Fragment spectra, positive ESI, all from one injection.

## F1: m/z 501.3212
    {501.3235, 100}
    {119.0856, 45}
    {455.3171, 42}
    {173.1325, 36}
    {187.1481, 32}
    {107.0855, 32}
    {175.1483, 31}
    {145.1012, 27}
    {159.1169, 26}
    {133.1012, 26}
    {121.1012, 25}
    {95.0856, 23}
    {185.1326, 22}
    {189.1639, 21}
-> Level 3: related to the [M+H]+ ion of ilexgeninA, CC1CCC2(C(=O)O)CCC3(C)C(=CCC4C5(C)CCC(O)C(C)(C(=O)O)C5CCC43C)C2C1(C)O, with -H2 (-2.0157 Da). So [M+H]+ of C30H44O6. The scaffold is a hypothesis. It comes off at 4.0 min.
Annotated peaks: 95.0856 = C7H11+; 107.0855 = C8H11+; 119.0856 = C9H11+; 145.1012 = C11H13+; 159.1169 = C12H15+; 173.1325 = C13H17+; 175.1483 = C13H19+; 185.1326 = C14H17+; 187.1481 = C14H19+; 189.1639 = C14H21+; 501.3235 = C30H45O6+ (precursor)

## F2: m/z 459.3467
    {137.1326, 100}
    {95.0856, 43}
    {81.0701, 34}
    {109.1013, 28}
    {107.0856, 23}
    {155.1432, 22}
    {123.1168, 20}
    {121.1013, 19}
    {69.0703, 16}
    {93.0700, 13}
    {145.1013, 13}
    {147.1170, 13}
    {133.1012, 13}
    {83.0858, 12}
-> Level 3: related to the [M+H]+ ion of Oleanolic acid, CC1(C)CCC2(C(=O)O)CCC3(C)C(=CCC4C5(C)CCC(O)C(C)(C)C5CCC43C)C2C1, with +O -CH2 (+1.9793 Da). Likely C29H46O4, observed as [M+H]+. The link is tentative. It comes off at 4.8 min.
Annotated peaks: 69.0703 = C5H9+; 81.0701 = C6H9+; 83.0858 = C6H11+; 93.0700 = C7H9+; 95.0856 = C7H11+; 107.0856 = C8H11+; 109.1013 = C8H13+; 123.1168 = C9H15+; 137.1326 = C10H17+; 145.1013 = C11H13+

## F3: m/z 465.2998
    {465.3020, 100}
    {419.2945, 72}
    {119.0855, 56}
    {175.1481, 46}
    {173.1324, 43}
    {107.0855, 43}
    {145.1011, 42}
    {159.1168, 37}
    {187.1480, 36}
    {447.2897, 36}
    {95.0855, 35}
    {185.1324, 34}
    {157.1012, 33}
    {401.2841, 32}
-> Composition C30H41O4+; not identified further. (p = 0.98). It comes off at 4.6 min.
Annotated peaks: 95.0855 = C7H11+; 107.0855 = C8H11+; 119.0855 = C9H11+; 145.1011 = C11H13+; 157.1012 = C12H13+; 159.1168 = C12H15+; 173.1324 = C13H17+; 175.1481 = C13H19+; 185.1324 = C14H17+; 187.1480 = C14H19+; 401.2841 = C29H37O+ (CH2O2 + H2O lost); 419.2945 = C29H39O2+ (CH2O2 lost); 447.2897 = C30H39O3+ (H2O lost); 465.3020 = C30H41O4+ (precursor)

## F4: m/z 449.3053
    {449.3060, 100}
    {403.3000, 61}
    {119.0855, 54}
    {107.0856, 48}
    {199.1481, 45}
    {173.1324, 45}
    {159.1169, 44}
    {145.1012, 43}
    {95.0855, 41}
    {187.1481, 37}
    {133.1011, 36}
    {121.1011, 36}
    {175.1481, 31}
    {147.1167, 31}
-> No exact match. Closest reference: Dysolenticin B, CC(C)=CC1C=C(C2CCC3(C)C4=CCC5C(C)(C)C(=O)CCC5(C)C4CCC23C)C(=O)O1 ([M+H]+ 451.3207), shifted by -2.0157 (-H2). Ion C30H41O3+, neutral C30H40O3. The formula is firmer than the structure. It comes off at 4.1 min.
Annotated peaks: 107.0856 = C8H11+; 119.0855 = C9H11+; 145.1012 = C11H13+; 159.1169 = C12H15+; 173.1324 = C13H17+; 175.1481 = C13H19+; 187.1481 = C14H19+; 199.1481 = C15H19+; 403.3000 = C29H39O+ (CH2O2 lost); 449.3060 = C30H41O3+ (precursor)

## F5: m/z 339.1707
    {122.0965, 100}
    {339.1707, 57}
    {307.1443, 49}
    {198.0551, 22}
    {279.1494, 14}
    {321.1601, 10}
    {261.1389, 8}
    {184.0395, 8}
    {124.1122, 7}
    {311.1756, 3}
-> Composition C20H23N2O3+; not identified further. (p = 1.00). It comes off at 4.8 min.
Candidates for C20H22N2O3 [M+H]+, with the chance of each: CC=C1CN2CCC1C(C=O)(C(=O)OC)c1[nH]c3ccccc3c1C2 (in silico): 0.12; CC=C1CN2CCC1C(C(=O)OC)c1c([nH]c3ccccc13)C(=O)C2 (in silico): 0.05; something else: 0.83
Annotated peaks: 122.0965 = C8H12N+; 124.1122 = C8H14N+; 184.0395 = C11H6NO2+; 198.0551 = C12H8NO2+; 261.1389 = C18H17N2+ (C2H6O3 lost); 279.1494 = C18H19N2O+ (C2H4O2 lost); 307.1443 = C19H19N2O2+ (CH4O lost); 321.1601 = C20H21N2O2+ (H2O lost); 339.1707 = C20H23N2O3+ (precursor)

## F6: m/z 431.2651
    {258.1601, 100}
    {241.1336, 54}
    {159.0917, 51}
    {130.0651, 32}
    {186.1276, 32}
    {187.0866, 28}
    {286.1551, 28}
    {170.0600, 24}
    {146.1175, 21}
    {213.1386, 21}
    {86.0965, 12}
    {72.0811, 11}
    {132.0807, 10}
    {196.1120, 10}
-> Ion C23H35N4O4+, likely [M+H]+ of C23H34N4O4; structure open. (p = 0.99). It comes off at 4.0 min.
Candidates for C23H34N4O4 [M+H]+, with the chance of each: COC(=O)C(CC(C)C)NC(=O)C(NC(=O)C(N)Cc1c[nH]c2ccccc12)C(C)C (in silico): 0.12; CCC(C)C(NC(=O)C(NC(=O)C(N)Cc1c[nH]c2ccccc12)C(C)C)C(=O)OC (in silico): 0.05; something else: 0.83
Annotated peaks: 72.0811 = C4H10N+; 86.0965 = C5H12N+; 130.0651 = C9H8N+; 132.0807 = C9H10N+; 146.1175 = C7H16NO2+; 159.0917 = C10H11N2+; 170.0600 = C11H8NO+; 186.1276 = C13H16N+; 187.0866 = C11H11N2O+; 196.1120 = C14H14N+; 213.1386 = C14H17N2+; 241.1336 = C15H17N2O+; 258.1601 = C15H20N3O+; 286.1551 = C16H20N3O2+

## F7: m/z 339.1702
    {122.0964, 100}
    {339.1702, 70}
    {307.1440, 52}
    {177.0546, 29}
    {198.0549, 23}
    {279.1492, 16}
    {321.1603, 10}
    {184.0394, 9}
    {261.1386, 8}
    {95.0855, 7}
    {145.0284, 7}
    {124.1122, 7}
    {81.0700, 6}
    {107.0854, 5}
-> Composition C20H23N2O3+; not identified further. (p = 1.00). It comes off at 4.3 min.
Candidates for C20H22N2O3 [M+H]+, with the chance of each: CC=C1CN2CCC1C(C=O)(C(=O)OC)c1[nH]c3ccccc3c1C2 (in silico): 0.12; CC=C1CN2CCC1C(C(=O)OC)c1c([nH]c3ccccc13)C(=O)C2 (in silico): 0.05; something else: 0.83
Annotated peaks: 81.0700 = C6H9+; 95.0855 = C7H11+; 107.0854 = C8H11+; 122.0964 = C8H12N+; 124.1122 = C8H14N+; 145.0284 = C9H5O2+; 177.0546 = C10H9O3+; 184.0394 = C11H6NO2+; 198.0549 = C12H8NO2+; 261.1386 = C18H17N2+ (C2H6O3 lost); 279.1492 = C18H19N2O+ (C2H4O2 lost); 307.1440 = C19H19N2O2+ (CH4O lost); 321.1603 = C20H21N2O2+ (H2O lost); 339.1702 = C20H23N2O3+ (precursor)

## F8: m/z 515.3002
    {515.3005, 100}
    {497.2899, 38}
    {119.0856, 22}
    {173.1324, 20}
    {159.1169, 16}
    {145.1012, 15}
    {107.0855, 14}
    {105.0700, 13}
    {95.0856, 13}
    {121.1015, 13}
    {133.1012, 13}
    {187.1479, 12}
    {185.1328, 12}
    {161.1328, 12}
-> Composition C30H43O7+; not identified further. (p = 0.99). It comes off at 4.1 min.
Annotated peaks: 95.0856 = C7H11+; 105.0700 = C8H9+; 107.0855 = C8H11+; 119.0856 = C9H11+; 145.1012 = C11H13+; 159.1169 = C12H15+; 161.1328 = C12H17+; 173.1324 = C13H17+; 185.1328 = C14H17+; 187.1479 = C14H19+; 497.2899 = C30H41O6+ (H2O lost); 515.3005 = C30H43O7+ (precursor)

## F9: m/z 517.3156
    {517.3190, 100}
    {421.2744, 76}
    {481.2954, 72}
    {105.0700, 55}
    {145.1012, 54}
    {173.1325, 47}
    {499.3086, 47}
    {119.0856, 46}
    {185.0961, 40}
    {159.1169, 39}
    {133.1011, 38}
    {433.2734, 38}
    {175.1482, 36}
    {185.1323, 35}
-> Formula only (level 4): C30H44O7, [M+H]+. It comes off at 4.1 min.
Annotated peaks: 105.0700 = C8H9+; 119.0856 = C9H11+; 145.1012 = C11H13+; 159.1169 = C12H15+; 173.1325 = C13H17+; 175.1482 = C13H19+; 185.0961 = C13H13O+; 185.1323 = C14H17+; 421.2744 = C28H37O3+ (C2H8O4 lost); 433.2734 = C29H37O3+ (CH8O4 lost); 481.2954 = C30H41O5+ (2 H2O lost); 517.3190 = C30H45O7+ (precursor)

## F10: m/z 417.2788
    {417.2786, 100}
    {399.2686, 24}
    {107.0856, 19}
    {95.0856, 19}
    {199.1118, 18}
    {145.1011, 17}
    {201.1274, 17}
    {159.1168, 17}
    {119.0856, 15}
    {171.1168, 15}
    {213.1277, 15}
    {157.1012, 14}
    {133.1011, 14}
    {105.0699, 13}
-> Best ion formula, uncertain: C29H37O2+. (p = 0.70). It comes off at 4.4 min.
Annotated peaks: 95.0856 = C7H11+; 105.0699 = C8H9+; 107.0856 = C8H11+; 119.0856 = C9H11+; 145.1011 = C11H13+; 157.1012 = C12H13+; 159.1168 = C12H15+; 171.1168 = C13H15+; 199.1118 = C14H15O+; 201.1274 = C14H17O+; 213.1277 = C15H17O+; 399.2686 = C29H35O+ (H2O lost); 417.2786 = C29H37O2+ (precursor)

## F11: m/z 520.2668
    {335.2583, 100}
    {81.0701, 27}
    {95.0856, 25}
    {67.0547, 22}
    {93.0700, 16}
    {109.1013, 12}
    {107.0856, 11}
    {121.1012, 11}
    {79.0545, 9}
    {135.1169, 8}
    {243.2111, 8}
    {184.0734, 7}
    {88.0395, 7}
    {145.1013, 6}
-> Composition C24H43NO9P+; not identified further. (p = 0.99). It comes off at 4.8 min.
Annotated peaks: 67.0547 = C5H7+; 79.0545 = C6H7+; 81.0701 = C6H9+; 88.0395 = C3H6NO2+; 93.0700 = C7H9+; 95.0856 = C7H11+; 107.0856 = C8H11+; 109.1013 = C8H13+; 145.1013 = C11H13+; 184.0734 = C5H15NO4P+; 243.2111 = C18H27+; 335.2583 = C21H35O3+

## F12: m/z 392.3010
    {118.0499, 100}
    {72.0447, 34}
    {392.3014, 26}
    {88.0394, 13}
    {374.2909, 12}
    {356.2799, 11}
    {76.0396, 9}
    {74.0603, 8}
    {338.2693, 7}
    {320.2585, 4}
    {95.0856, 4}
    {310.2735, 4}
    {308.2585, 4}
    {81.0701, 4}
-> Composition C20H42NO6+; not identified further. (p = 1.00). It comes off at 4.3 min.
Annotated peaks: 72.0447 = C3H6NO+; 74.0603 = C3H8NO+; 76.0396 = C2H6NO2+; 88.0394 = C3H6NO2+; 95.0856 = C7H11+; 118.0499 = C4H8NO3+; 320.2585 = C20H34NO2+ (H8O4 lost); 338.2693 = C20H36NO3+ (3 H2O lost); 356.2799 = C20H38NO4+ (2 H2O lost); 374.2909 = C20H40NO5+ (H2O lost); 392.3014 = C20H42NO6+ (precursor)

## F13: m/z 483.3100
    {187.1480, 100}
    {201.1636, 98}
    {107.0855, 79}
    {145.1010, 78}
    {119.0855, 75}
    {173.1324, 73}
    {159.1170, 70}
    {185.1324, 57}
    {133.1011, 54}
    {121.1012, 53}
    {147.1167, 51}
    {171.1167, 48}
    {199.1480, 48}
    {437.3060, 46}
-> No confident match or formula. It comes off at 4.4 min.

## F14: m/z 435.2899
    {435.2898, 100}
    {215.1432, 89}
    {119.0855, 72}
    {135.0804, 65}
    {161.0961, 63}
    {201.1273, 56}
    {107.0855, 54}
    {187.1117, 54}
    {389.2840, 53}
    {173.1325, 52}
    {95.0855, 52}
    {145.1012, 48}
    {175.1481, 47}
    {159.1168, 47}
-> Best ion formula, uncertain: C29H39O3+. (p = 0.69). It comes off at 4.4 min.
Annotated peaks: 95.0855 = C7H11+; 107.0855 = C8H11+; 119.0855 = C9H11+; 135.0804 = C9H11O+; 145.1012 = C11H13+; 159.1168 = C12H15+; 161.0961 = C11H13O+; 173.1325 = C13H17+; 175.1481 = C13H19+; 187.1117 = C13H15O+; 201.1273 = C14H17O+; 215.1432 = C15H19O+; 389.2840 = C28H37O+ (CH2O2 lost); 435.2898 = C29H39O3+ (precursor)

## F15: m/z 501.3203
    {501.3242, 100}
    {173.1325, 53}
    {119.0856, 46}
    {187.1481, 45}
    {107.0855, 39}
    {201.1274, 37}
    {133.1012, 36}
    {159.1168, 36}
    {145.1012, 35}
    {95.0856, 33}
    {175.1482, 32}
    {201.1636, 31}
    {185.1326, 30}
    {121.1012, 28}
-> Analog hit: Arjungenin | CC1(C)CCC2(C(=O)O)CCC3(C)C(=CCC4C5(C)CC(O)C(O)C(C)(CO)C5CCC43C)C2C1O | [M+H-H2O]+ | delta +13.9793 | +O -H2. Ion formula C30H45O6+. The formula is firmer than the structure. It comes off at 4.4 min.
Annotated peaks: 95.0856 = C7H11+; 119.0856 = C9H11+; 145.1012 = C11H13+; 159.1168 = C12H15+; 173.1325 = C13H17+; 175.1482 = C13H19+; 185.1326 = C14H17+; 187.1481 = C14H19+; 201.1274 = C14H17O+; 201.1636 = C15H21+; 501.3242 = C30H45O6+ (precursor)

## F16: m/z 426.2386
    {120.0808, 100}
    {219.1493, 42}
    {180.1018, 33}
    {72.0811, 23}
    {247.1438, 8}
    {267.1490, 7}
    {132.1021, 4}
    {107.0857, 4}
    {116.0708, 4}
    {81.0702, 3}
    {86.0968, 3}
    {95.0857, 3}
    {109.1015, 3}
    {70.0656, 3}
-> Ion C24H32N3O4+, likely [M+H]+ of C24H31N3O4; structure open. Class: Polypeptides. (p = 0.96). It comes off at 4.0 min.
Candidates for C24H31N3O4 [M+H]+, with the chance of each: COC(=O)C(Cc1ccccc1)NC(=O)C(NC(=O)C(N)Cc1ccccc1)C(C)C (in silico): 0.15; something else: 0.85
Annotated peaks: 72.0811 = C4H10N+; 120.0808 = C8H10N+; 132.1021 = C6H14NO2+; 180.1018 = C10H14NO2+; 219.1493 = C13H19N2O+; 247.1438 = C14H19N2O2+; 267.1490 = C17H19N2O+

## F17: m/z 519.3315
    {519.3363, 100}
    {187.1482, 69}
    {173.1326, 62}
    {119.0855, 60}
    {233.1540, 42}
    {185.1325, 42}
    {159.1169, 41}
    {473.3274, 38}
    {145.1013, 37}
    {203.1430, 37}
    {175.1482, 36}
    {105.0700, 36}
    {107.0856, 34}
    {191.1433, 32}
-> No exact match. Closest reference: Arjungenin, CC1(C)CCC2(C(=O)O)CCC3(C)C(=CCC4C5(C)CC(O)C(O)C(C)(CO)C5CCC43C)C2C1O ([M+H-H2O]+ 487.3418), shifted by +31.9898 (+O2). That gives C30H47O7+. The formula is firmer than the structure. It comes off at 4.1 min.
Annotated peaks: 105.0700 = C8H9+; 119.0855 = C9H11+; 145.1013 = C11H13+; 159.1169 = C12H15+; 173.1326 = C13H17+; 175.1482 = C13H19+; 185.1325 = C14H17+; 187.1482 = C14H19+; 191.1433 = C13H19O+; 233.1540 = C15H21O2+; 473.3274 = C29H45O5+ (CH2O2 lost); 519.3363 = C30H47O7+ (precursor)

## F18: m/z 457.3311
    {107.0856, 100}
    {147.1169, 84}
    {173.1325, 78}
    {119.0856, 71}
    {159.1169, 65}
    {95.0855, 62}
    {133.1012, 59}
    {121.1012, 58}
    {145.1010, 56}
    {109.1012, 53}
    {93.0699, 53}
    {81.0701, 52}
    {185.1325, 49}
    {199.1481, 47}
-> Unassigned. It comes off at 4.2 min.

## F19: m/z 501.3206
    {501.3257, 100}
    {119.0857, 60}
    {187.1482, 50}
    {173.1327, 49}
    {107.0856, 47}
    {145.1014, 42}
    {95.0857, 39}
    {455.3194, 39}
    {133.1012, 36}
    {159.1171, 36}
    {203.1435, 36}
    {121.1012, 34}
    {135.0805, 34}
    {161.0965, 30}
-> Not annotated. It comes off at 4.8 min.

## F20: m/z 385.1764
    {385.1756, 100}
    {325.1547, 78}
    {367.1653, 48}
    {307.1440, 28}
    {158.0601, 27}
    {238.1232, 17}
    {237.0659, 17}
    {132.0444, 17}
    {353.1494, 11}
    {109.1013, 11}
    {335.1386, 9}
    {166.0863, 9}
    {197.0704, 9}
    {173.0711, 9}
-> Ion C21H25N2O5+, likely [M+H]+ of C21H24N2O5; structure open. (p = 0.82). It comes off at 4.0 min.
Annotated peaks: 109.1013 = C8H13+; 132.0444 = C8H6NO+; 158.0601 = C10H8NO+; 166.0863 = C9H12NO2+; 173.0711 = C10H9N2O+; 197.0704 = C12H9N2O+; 237.0659 = C14H9N2O2+; 238.1232 = C16H16NO+; 307.1440 = C19H19N2O2+ (C2H6O3 lost); 325.1547 = C19H21N2O3+ (C2H4O2 lost); 335.1386 = C20H19N2O3+ (CH6O2 lost); 353.1494 = C20H21N2O4+ (CH4O lost); 367.1653 = C21H23N2O4+ (H2O lost); 385.1756 = C21H25N2O5+ (precursor)

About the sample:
Source given for the study: environmental samples
Mass spectrometer: Q Exactive
Method: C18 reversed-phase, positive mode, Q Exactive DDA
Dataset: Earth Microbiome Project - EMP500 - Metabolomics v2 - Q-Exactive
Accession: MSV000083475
